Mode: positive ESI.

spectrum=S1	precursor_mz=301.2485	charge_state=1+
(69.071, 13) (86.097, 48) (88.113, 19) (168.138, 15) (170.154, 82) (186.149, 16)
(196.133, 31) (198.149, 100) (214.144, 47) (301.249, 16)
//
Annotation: Ion C16H33N2O3+, likely [M+H]+ of C16H32N2O3; structure open. Class: Fatty Acyls. Eluted at 295 s.
Peaks:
69.071 C5H9+
86.097 C5H12N+
88.113 C5H14N+
168.138 C10H18NO+
170.154 C10H20NO+
186.149 C10H20NO2+
198.149 C11H20NO2+
214.144 C11H20NO3+
301.249 C16H33N2O3+ (precursor)
Possible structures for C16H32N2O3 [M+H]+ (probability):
18% CCCCCNC(=O)CCCCC(=O)NCCCCCO (in silico)
82% other

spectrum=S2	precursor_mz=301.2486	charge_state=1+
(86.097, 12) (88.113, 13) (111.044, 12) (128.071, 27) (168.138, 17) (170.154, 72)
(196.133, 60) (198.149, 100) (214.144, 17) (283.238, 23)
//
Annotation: Ion C16H33N2O3+, likely [M+H]+ of C16H32N2O3; structure open. Class: Fatty Acyls. Eluted at 319 s.
Peaks:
86.097 C5H12N+
88.113 C5H14N+
111.044 C6H7O2+
128.071 C6H10NO2+
168.138 C10H18NO+
170.154 C10H20NO+
198.149 C11H20NO2+
214.144 C11H20NO3+
283.238 C16H31N2O2+
Possible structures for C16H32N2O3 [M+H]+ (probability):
18% CCCCCNC(=O)CCCCC(=O)NCCCCCO (in silico)
82% other

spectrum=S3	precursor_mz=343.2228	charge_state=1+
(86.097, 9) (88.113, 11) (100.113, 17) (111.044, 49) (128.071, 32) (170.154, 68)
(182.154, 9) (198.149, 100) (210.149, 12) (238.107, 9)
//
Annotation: Ion C17H31N2O5+, likely [M+H]+ of C17H30N2O5; structure open. Eluted at 285 s.
Peaks:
86.097 C5H12N+
88.113 C5H14N+
100.113 C6H14N+
111.044 C6H7O2+
128.071 C6H10NO2+
170.154 C10H20NO+
182.154 C11H20NO+
198.149 C11H20NO2+
210.149 C12H20NO2+

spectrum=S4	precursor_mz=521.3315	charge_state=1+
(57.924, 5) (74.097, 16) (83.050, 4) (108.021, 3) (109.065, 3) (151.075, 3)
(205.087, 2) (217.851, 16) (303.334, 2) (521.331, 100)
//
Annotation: Ion C25H46N4NaO6+, likely [M+Na]+ of C25H46N4O6; structure open. Another ion of the same compound would help confirm this. Eluted at 274 s.
Peaks:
74.097 C4H12N+
83.050 C5H7O+
108.021 C6H4O2+•
109.065 C7H9O+
151.075 C9H11O2+
205.087 C12H13O3+
521.331 C25H46N4NaO6+ (precursor)

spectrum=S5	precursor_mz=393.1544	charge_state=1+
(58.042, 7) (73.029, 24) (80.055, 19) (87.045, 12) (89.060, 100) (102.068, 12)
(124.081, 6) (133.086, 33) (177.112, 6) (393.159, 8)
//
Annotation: Ion C20H25O8+, likely [M+H]+ of C20H24O8; structure open. Eluted at 264 s.
Peaks:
73.029 C3H5O2+
87.045 C4H7O2+
89.060 C4H9O2+
133.086 C6H13O3+
177.112 C8H17O4+
393.159 C20H25O8+ (precursor)

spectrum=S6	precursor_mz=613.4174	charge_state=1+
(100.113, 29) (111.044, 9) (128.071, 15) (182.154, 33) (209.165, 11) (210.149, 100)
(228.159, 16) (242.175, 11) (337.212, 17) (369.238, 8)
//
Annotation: Ion C31H57N4O8+, likely [M+H]+ of C31H56N4O8; structure open. Class: Fatty Acyls. Eluted at 328 s.
Peaks:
100.113 C6H14N+
111.044 C6H7O2+
128.071 C6H10NO2+
182.154 C11H20NO+
209.165 C12H21N2O+
210.149 C12H20NO2+
228.159 C12H22NO3+
242.175 C13H24NO3+

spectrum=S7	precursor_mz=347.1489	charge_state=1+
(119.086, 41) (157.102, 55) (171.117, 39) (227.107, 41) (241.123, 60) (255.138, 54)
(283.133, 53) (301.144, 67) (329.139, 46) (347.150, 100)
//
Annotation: Ion C19H23O6+, likely [M+H]+ of C19H22O6; structure open. Eluted at 285 s.
Peaks:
119.086 C9H11+
157.102 C12H13+
171.117 C13H15+
227.107 C15H15O2+
241.123 C16H17O2+
255.138 C17H19O2+
283.133 C18H19O3+
301.144 C18H21O4+
329.139 C19H21O5+
347.150 C19H23O6+ (precursor)

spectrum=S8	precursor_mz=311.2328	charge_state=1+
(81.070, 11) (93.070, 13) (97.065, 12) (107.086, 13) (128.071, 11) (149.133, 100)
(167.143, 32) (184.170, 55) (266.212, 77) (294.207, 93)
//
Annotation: Best ion formula, uncertain: C17H31N2O3+. Eluted at 328 s.
Peaks:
81.070 C6H9+
93.070 C7H9+
97.065 C6H9O+
107.086 C8H11+
128.071 C6H10NO2+
149.133 C11H17+
167.143 C11H19O+
184.170 C11H22NO+
266.212 C16H28NO2+
294.207 C17H28NO3+

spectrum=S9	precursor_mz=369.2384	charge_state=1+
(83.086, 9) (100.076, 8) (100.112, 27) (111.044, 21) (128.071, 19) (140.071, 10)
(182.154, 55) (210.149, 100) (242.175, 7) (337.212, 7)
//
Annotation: Ion formula C19H33N2O5+; adduct and structure open. Eluted at 284 s.
Peaks:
83.086 C6H11+
100.076 C5H10NO+
100.112 C6H14N+
111.044 C6H7O2+
128.071 C6H10NO2+
140.071 C7H10NO2+
182.154 C11H20NO+
210.149 C12H20NO2+
242.175 C13H24NO3+
337.212 C18H29N2O4+

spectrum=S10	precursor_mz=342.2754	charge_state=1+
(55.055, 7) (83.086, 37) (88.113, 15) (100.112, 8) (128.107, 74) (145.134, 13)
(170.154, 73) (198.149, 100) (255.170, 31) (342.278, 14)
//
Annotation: Ion formula C18H36N3O3+; adduct and structure open. Eluted at 321 s.
Peaks:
55.055 C4H7+
83.086 C6H11+
88.113 C5H14N+
100.112 C6H14N+
128.107 C7H14NO+
145.134 C7H17N2O+
170.154 C10H20NO+
198.149 C11H20NO2+
255.170 C13H23N2O3+
342.278 C18H36N3O3+ (precursor)

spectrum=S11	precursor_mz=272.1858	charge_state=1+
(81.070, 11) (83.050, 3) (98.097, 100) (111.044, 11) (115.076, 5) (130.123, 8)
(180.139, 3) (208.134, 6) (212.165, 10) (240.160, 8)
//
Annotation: Ion formula C14H26NO4+; adduct and structure open. Eluted at 335 s.
Peaks:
81.070 C6H9+
98.097 C6H12N+
111.044 C6H7O2+
115.076 C6H11O2+
130.123 C7H16NO+
208.134 C12H18NO2+
212.165 C12H22NO2+
240.160 C13H22NO3+

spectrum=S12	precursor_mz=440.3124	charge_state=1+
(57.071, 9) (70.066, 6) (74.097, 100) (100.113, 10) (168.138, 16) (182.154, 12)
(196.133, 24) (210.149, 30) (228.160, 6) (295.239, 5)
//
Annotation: Best ion formula, uncertain: C23H42N3O5+. Eluted at 321 s.
Peaks:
57.071 C4H9+
70.066 C4H8N+
74.097 C4H12N+
100.113 C6H14N+
168.138 C10H18NO+
182.154 C11H20NO+
196.133 C11H18NO2+
210.149 C12H20NO2+
228.160 C12H22NO3+
295.239 C17H31N2O2+

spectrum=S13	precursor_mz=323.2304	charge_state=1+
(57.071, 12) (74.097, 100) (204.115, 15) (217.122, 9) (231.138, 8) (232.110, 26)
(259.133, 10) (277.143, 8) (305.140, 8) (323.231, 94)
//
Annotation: Ion C16H32N2NaO3+, likely [M+Na]+ of C16H32N2O3; structure open. Class: Fatty Acyls. Another ion of the same compound would help confirm this. Eluted at 295 s.
Peaks:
57.071 C4H9+
74.097 C4H12N+
323.231 C16H32N2NaO3+ (precursor)

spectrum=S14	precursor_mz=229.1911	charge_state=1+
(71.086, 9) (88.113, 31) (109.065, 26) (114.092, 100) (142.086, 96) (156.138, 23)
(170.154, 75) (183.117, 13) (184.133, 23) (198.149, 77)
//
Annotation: Ion C12H25N2O2+, likely [M+H]+ of C12H24N2O2; structure open. Eluted at 263 s.
Peaks:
71.086 C5H11+
88.113 C5H14N+
109.065 C7H9O+
114.092 C6H12NO+
142.086 C7H12NO2+
156.138 C9H18NO+
170.154 C10H20NO+
184.133 C10H18NO2+
198.149 C11H20NO2+

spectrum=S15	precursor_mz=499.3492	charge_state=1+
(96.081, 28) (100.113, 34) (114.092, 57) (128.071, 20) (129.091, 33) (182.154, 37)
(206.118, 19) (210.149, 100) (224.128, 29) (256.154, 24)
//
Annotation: Ion formula C25H47N4O6+; adduct and structure open. Class: Fatty Acyls. Eluted at 283 s.
Peaks:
96.081 C6H10N+
100.113 C6H14N+
114.092 C6H12NO+
128.071 C6H10NO2+
129.091 C7H13O2+
182.154 C11H20NO+
206.118 C12H16NO2+
210.149 C12H20NO2+
224.128 C12H18NO3+
256.154 C13H22NO4+

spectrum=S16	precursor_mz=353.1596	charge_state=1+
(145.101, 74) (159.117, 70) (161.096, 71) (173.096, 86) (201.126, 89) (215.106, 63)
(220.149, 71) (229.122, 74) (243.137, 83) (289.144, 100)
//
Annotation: Ion C18H25O7+, likely [M+H]+ of C18H24O7; structure open. Eluted at 326 s.
Peaks:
145.101 C11H13+
159.117 C12H15+
161.096 C11H13O+
173.096 C12H13O+
289.144 C17H21O4+

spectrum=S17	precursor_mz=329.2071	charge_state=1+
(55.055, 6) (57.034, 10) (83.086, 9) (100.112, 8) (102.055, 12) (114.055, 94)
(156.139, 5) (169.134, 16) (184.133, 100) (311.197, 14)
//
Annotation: Ion C16H29N2O5+, likely [M+H]+ of C16H28N2O5; structure open. Eluted at 261 s.
Peaks:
55.055 C4H7+
57.034 C3H5O+
83.086 C6H11+
100.112 C6H14N+
102.055 C4H8NO2+
114.055 C5H8NO2+
156.139 C9H18NO+
169.134 C9H17N2O+
184.133 C10H18NO2+
311.197 C16H27N2O4+

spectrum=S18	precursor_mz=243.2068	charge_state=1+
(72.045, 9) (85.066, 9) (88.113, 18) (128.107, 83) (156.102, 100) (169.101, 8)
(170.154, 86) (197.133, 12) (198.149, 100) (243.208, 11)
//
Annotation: Ion C13H27N2O2+, likely [M+H]+ of C13H26N2O2; structure open. Class: Fatty Acyls. Eluted at 298 s.
Peaks:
72.045 C3H6NO+
85.066 C5H9O+
88.113 C5H14N+
128.107 C7H14NO+
156.102 C8H14NO2+
170.154 C10H20NO+
198.149 C11H20NO2+
243.208 C13H27N2O2+ (precursor)

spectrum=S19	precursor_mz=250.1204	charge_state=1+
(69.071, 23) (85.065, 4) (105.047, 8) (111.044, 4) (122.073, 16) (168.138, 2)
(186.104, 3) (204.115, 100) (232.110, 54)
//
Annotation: Ion C11H21ClNO3+, likely [M+H]+ of C11H20ClNO3; structure open. Class: Fatty Acyls. Eluted at 295 s.
Peaks:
69.071 C5H9+
85.065 C5H9O+
105.047 C5H10Cl+
122.073 C5H13ClN+
204.115 C10H19ClNO+
232.110 C11H19ClNO2+
Possible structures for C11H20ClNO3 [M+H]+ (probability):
21% O=C(O)CCCCC(=O)NCCCCCCl (in silico)
79% other

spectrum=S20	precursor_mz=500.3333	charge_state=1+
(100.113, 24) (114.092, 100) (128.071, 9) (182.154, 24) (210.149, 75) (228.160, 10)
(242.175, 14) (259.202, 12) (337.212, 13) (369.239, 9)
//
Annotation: Ion C25H46N3O7+, likely [M+H]+ of C25H45N3O7; structure open. Class: Fatty Acyls. Eluted at 309 s.
Peaks:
100.113 C6H14N+
114.092 C6H12NO+
128.071 C6H10NO2+
182.154 C11H20NO+
210.149 C12H20NO2+
228.160 C12H22NO3+
242.175 C13H24NO3+
259.202 C13H27N2O3+
369.239 C19H33N2O5+

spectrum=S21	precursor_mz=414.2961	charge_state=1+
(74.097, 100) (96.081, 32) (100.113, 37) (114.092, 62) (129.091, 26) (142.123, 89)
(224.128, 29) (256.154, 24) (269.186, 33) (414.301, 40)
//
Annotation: Level 4: C21H39N3O5 | [M+H]+. Eluted at 291 s.
Peaks:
74.097 C4H12N+
96.081 C6H10N+
100.113 C6H14N+
114.092 C6H12NO+
129.091 C7H13O2+
142.123 C8H16NO+
224.128 C12H18NO3+
256.154 C13H22NO4+
269.186 C14H25N2O3+
414.301 C21H40N3O5+ (precursor)

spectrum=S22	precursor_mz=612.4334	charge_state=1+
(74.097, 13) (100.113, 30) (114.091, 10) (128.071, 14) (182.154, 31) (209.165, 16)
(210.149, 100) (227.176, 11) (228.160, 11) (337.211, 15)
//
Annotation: Ion C31H58N5O7+, likely [M+H]+ of C31H57N5O7; structure open. Class: Fatty Acyls. Eluted at 300 s.
Peaks:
74.097 C4H12N+
100.113 C6H14N+
114.091 C6H12NO+
128.071 C6H10NO2+
182.154 C11H20NO+
209.165 C12H21N2O+
210.149 C12H20NO2+
227.176 C12H23N2O2+
228.160 C12H22NO3+

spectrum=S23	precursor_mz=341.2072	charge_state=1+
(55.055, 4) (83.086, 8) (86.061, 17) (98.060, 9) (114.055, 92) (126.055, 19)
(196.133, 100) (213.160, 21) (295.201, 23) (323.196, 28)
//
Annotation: Ion formula C17H29N2O5+; adduct and structure open. Eluted at 280 s.
Peaks:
55.055 C4H7+
83.086 C6H11+
86.061 C4H8NO+
98.060 C5H8NO+
114.055 C5H8NO2+
126.055 C6H8NO2+
196.133 C11H18NO2+
213.160 C11H21N2O2+

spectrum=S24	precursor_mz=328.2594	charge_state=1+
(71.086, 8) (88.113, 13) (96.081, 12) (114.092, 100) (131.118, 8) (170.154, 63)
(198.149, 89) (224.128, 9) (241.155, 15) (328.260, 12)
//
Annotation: Ion C17H34N3O3+, likely [M+H]+ of C17H33N3O3; structure open. Eluted at 279 s.
Peaks:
71.086 C5H11+
88.113 C5H14N+
96.081 C6H10N+
114.092 C6H12NO+
131.118 C6H15N2O+
170.154 C10H20NO+
198.149 C11H20NO2+
241.155 C12H21N2O3+
328.260 C17H34N3O3+ (precursor)

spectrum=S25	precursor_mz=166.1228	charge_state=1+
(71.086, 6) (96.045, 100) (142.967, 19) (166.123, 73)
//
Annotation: Ion formula C10H16NO+; adduct and structure open. Eluted at 327 s.
Peaks:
71.086 C5H11+
96.045 C5H6NO+
166.123 C10H16NO+ (precursor)

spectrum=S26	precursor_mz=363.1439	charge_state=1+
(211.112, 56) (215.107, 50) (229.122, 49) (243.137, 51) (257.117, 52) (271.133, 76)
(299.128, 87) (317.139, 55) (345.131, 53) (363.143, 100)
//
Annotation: Ion C19H23O7+, likely [M+H]+ of C19H22O7; structure open. Eluted at 282 s.
Peaks:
211.112 C15H15O+
215.107 C14H15O2+
271.133 C17H19O3+
299.128 C18H19O4+
317.139 C18H21O5+
363.143 C19H23O7+ (precursor)
Possible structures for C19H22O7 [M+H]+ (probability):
12% Nagilactone C, CC(C)c1oc(=O)cc2c1C(O)C1OC(=O)C3(C)C(O)C4OC4C2(C)C13
88% other

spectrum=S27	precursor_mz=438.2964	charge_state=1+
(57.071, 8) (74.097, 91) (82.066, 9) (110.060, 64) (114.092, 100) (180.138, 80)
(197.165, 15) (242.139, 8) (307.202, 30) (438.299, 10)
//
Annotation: Ion formula C23H40N3O5+; adduct and structure open. Eluted at 306 s.
Peaks:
57.071 C4H9+
74.097 C4H12N+
82.066 C5H8N+
110.060 C6H8NO+
114.092 C6H12NO+
180.138 C11H18NO+
197.165 C11H21N2O+
242.139 C12H20NO4+
438.299 C23H40N3O5+ (precursor)

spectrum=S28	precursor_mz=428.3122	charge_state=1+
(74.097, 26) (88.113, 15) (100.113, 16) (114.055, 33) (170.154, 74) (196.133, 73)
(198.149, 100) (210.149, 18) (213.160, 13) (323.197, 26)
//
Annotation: Ion formula C22H42N3O5+; adduct and structure open. Class: Fatty Acyls. Eluted at 332 s.
Peaks:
74.097 C4H12N+
88.113 C5H14N+
100.113 C6H14N+
114.055 C5H8NO2+
170.154 C10H20NO+
196.133 C11H18NO2+
198.149 C11H20NO2+
210.149 C12H20NO2+
213.160 C11H21N2O2+

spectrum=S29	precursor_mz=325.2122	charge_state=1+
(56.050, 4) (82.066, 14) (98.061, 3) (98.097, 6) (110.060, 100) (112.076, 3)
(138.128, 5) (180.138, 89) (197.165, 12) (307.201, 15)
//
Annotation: Ion formula C17H29N2O4+; adduct and structure open. Eluted at 278 s.
Peaks:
56.050 C3H6N+
82.066 C5H8N+
98.097 C6H12N+
110.060 C6H8NO+
138.128 C9H16N+
180.138 C11H18NO+
197.165 C11H21N2O+

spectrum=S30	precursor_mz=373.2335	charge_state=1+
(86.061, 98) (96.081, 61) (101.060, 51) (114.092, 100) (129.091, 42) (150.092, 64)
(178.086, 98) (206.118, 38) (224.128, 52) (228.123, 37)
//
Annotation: Ion C18H33N2O6+, likely [M+H]+ of C18H32N2O6; structure open. Class: Carboxylic acids and derivatives. Eluted at 293 s.
Peaks:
86.061 C4H8NO+
96.081 C6H10N+
101.060 C5H9O2+
114.092 C6H12NO+
129.091 C7H13O2+
150.092 C9H12NO+
178.086 C10H12NO2+
224.128 C12H18NO3+
228.123 C11H18NO4+

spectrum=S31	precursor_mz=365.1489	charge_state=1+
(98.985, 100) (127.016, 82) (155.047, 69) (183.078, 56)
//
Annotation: Ion formula C12H31O8P2+; adduct and structure open. Eluted at 269 s.
Peaks:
98.985 H4O4P+
127.016 C2H8O4P+
155.047 C4H12O4P+
183.078 C6H16O4P+

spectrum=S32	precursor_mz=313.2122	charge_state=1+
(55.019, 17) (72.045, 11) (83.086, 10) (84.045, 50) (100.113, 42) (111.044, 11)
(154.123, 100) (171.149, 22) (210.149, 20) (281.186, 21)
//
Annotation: Ion C16H29N2O4+, likely [M+H]+ of C16H28N2O4; structure open. Class: Fatty Acyls. Eluted at 286 s.
Peaks:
55.019 C3H3O+
72.045 C3H6NO+
83.086 C6H11+
84.045 C4H6NO+
100.113 C6H14N+
111.044 C6H7O2+
154.123 C9H16NO+
171.149 C9H19N2O+
210.149 C12H20NO2+
281.186 C15H25N2O3+

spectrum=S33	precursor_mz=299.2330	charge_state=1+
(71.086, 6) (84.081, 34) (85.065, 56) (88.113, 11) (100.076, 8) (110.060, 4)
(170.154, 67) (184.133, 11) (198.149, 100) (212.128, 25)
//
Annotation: Ion C16H31N2O3+, likely [M+H]+ of C16H30N2O3; structure open. Eluted at 308 s.
Peaks:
71.086 C5H11+
84.081 C5H10N+
85.065 C5H9O+
88.113 C5H14N+
100.076 C5H10NO+
170.154 C10H20NO+
184.133 C10H18NO2+
198.149 C11H20NO2+
212.128 C11H18NO3+

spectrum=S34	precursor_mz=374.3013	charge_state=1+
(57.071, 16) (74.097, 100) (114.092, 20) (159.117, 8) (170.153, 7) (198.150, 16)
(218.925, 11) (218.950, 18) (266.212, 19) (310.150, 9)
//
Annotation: Ion formula C19H40N3O4+; adduct and structure open. Another ion of the same compound would help confirm this. Eluted at 329 s.
Peaks:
57.071 C4H9+
74.097 C4H12N+
114.092 C6H12NO+
159.117 C12H15+
198.150 C11H20NO2+
266.212 C16H28NO2+

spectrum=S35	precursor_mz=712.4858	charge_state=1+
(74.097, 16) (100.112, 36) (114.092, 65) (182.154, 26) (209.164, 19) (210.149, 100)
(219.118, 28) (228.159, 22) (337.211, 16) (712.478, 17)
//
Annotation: Ion C36H66N5O9+, likely [M+H]+ of C36H65N5O9; structure open. Eluted at 305 s.
Peaks:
74.097 C4H12N+
100.112 C6H14N+
114.092 C6H12NO+
182.154 C11H20NO+
209.164 C10H19N5+•
210.149 C12H20NO2+
219.118 C17H15+
Possible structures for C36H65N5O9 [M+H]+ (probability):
44% O=C(O)CCCCCNC(=O)CCCCCNC(=O)CCCCCNC(=O)CCCCCNC(=O)CCCCCNC(=O)CCCCC(=O)O
56% other

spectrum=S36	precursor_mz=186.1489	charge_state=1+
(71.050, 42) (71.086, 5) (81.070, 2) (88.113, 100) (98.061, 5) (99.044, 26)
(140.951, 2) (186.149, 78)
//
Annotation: Ion formula C10H20NO2+; adduct and structure open. Eluted at 266 s.
Peaks:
71.050 C4H7O+
71.086 C5H11+
88.113 C5H14N+
98.061 C5H8NO+
99.044 C5H7O2+
186.149 C10H20NO2+ (precursor)

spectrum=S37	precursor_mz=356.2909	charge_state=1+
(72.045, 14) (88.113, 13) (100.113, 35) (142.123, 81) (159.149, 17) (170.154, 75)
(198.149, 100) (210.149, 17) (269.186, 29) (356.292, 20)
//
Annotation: Ion formula C19H38N3O3+; adduct and structure open. Eluted at 327 s.
Peaks:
72.045 C3H6NO+
88.113 C5H14N+
100.113 C6H14N+
142.123 C8H16NO+
159.149 C8H19N2O+
170.154 C10H20NO+
198.149 C11H20NO2+
210.149 C12H20NO2+
269.186 C14H25N2O3+
356.292 C19H38N3O3+ (precursor)

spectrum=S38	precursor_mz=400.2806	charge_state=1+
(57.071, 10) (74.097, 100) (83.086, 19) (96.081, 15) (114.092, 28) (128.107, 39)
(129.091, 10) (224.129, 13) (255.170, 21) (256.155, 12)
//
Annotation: Best ion formula, uncertain: C20H38N3O5+. Eluted at 286 s.
Peaks:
57.071 C4H9+
74.097 C4H12N+
83.086 C6H11+
96.081 C6H10N+
114.092 C6H12NO+
128.107 C7H14NO+
129.091 C7H13O2+
224.129 C12H18NO3+
255.170 C13H23N2O3+
256.155 C13H22NO4+

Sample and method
Source given for the study: environmental samples
Mass spectrometer: Q Exactive
Material: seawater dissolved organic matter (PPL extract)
Setting: shipboard incubation experiment
Method: LC-MS/MS positive mode, Q Exactive
Title: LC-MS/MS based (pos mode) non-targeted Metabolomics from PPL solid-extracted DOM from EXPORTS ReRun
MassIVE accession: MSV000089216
